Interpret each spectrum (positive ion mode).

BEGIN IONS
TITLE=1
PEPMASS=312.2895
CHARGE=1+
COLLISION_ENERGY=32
55.0544 48 C4H7+
57.0701 78 C4H9+
67.0542 55 C5H7+
69.0697 93 C5H9+
71.0853 45 C5H11+
81.0697 100 C6H9+
83.0855 63 C6H11+
91.0541 65 C7H7+
95.0853 81 C7H11+
97.1010 49 C7H13+
109.1012 66 C8H13+
263.2363 44 C18H31O+ (loss of CH7NO)
266.2553 43
277.2150 59
END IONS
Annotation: Composition C19H38NO2+; not identified further. Class: Fatty Acyls. Observed at 892 s.

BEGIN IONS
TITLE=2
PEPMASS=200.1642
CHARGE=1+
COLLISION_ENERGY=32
72.0807 22 C4H10N+ (loss of C7H12O2)
83.0490 30 C5H7O+ (loss of C6H15NO)
83.0854 18 C6H11+ (loss of C5H11NO2)
86.0963 15 C5H12N+ (loss of C6H10O2)
95.0854 15 C7H11+ (loss of C4H11NO2)
99.0915 16
100.0755 33 C5H10NO+ (loss of C6H12O)
100.1119 100 C6H14N+ (loss of C5H8O2)
109.1010 16 C8H13+ (loss of C3H9NO2)
110.1041 16
122.1041 20
182.1269 16
182.1533 81 C11H20NO+ (loss of H2O)
200.1627 69 C11H22NO2+ (precursor)
END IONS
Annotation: Composition C11H22NO2+; not identified further. Observed at 891 s.

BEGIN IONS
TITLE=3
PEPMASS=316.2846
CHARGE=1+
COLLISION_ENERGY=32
69.0699 52 C5H9+
81.0699 54 C6H9+
83.0853 53 C6H11+
95.0854 62 C7H11+
97.0647 35 C6H9O+
97.1011 49 C7H13+
109.1013 49 C8H13+
123.0802 40
245.2260 33 C18H29+ (loss of H9NO3)
263.2363 54 C18H31O+ (loss of 2 H2O + NH3)
281.1384 44
281.2469 63 C18H33O2+ (loss of H2O + NH3)
299.1480 46
299.2572 100 C18H35O3+ (loss of NH3)
END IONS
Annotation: Likely formula C18H34O3 ([M+NH4]+, ion C18H38NO3+). Observed at 892 s.
Ranked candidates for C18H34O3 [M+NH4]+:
- 6,7-epoxyoctadecanoic acid, CCCCCCCCCCCC1OC1CCCCC(=O)O: 6%
- 5-[(1R)-1-hydroxytetradecyl]oxolan-2-one, CCCCCCCCCCCCCC(O)C1CCC(=O)O1: 5%
- 7-[(1R)-1-hydroxydodecyl]oxepan-2-one, CCCCCCCCCCCC(O)C1CCCCC(=O)O1: 5%
- 6-[(1S)-1-hydroxytridecyl]oxan-2-one, CCCCCCCCCCCCC(O)C1CCCC(=O)O1: 3%
- not listed: 81%

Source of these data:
Organism or sample type: Mus musculus
Mass spectrometer: Thermo Q Exactive HF hybrid Orbitrap
Material: liver
Medium: standard chow diet
Study: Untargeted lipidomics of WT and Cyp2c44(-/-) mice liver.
